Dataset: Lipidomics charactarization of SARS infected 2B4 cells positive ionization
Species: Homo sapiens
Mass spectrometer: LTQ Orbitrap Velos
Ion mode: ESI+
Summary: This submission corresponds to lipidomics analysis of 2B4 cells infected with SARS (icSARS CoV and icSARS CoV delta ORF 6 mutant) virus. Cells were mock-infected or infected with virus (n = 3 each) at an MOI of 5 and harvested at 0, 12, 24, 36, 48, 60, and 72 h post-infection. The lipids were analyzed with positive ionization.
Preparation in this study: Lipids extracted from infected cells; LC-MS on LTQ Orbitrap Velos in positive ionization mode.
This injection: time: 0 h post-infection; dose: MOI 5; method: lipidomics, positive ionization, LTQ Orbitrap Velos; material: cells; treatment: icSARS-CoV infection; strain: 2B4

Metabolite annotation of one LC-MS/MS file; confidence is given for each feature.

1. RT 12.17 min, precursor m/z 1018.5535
large (> 40 %)	183.100 [C10H15O3+], 201.111 [C10H17O4+]
medium (10–40 %)	111.044 [C6H7O2+], 129.054 [C6H9O3+], 255.157 [C14H23O4+], 401.217 [C23H31NO5+•]
small (≤ 10 %)	96.016, 102.069, 111.006, 132.101, 209.040, 311.146, 329.160, 404.453, 452.217, 455.784, 487.146, 545.799, 844.598
Call: Ion formula C50H84NO20+; adduct and structure open. (p = 0.90)

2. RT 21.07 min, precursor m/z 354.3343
large (> 40 %)	95.085 [C7H11+], 97.101 [C7H13+], 111.116 [C8H15+], 301.287 [C22H37+ loss of 2 H2O + NH3], 319.298 [C22H39O+ loss of H2O + NH3], 354.334 [C22H44NO2+ (precursor)]
medium (10–40 %)	109.101 [C8H13+], 121.101 [C9H13+], 123.116 [C9H15+], 125.132 [C9H17+], 133.100 [C10H13+], 135.116 [C10H15+], 137.132 [C10H17+], 139.111 [C9H15O+], 147.116 [C11H15+], 149.132 [C11H17+], 155.142 [C10H19O+ loss of C12H25NO], 161.132 [C12H17+ loss of C10H27NO2], 165.126 [C11H17O+ loss of C11H27NO], 175.147 [C13H19+ loss of C9H25NO2], 179.142 [C12H19O+ loss of C10H25NO], 189.163 [C14H21+ loss of C8H23NO2], 193.158 [C13H21O+ loss of C9H23NO], 205.194, 207.173, 309.313 [C21H41O+ loss of CH3NO], 336.324 [C22H42NO+ loss of H2O], 337.308 [C22H41O2+ loss of NH3]
Call: Ion C22H44NO2+, likely [M+H]+ of C22H43NO2; structure open. (p = 0.71)

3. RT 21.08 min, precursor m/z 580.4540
large (> 40 %)	321.204 [C19H29O4+]
medium (10–40 %)	265.142 [C15H21O4+], 580.454 [C34H62NO6+ (precursor)]
small (≤ 10 %)	209.080 [C11H13O4+], 221.116 [C13H17O3+]
Call: Level 4: C34H58O6 | [M+NH4]+.
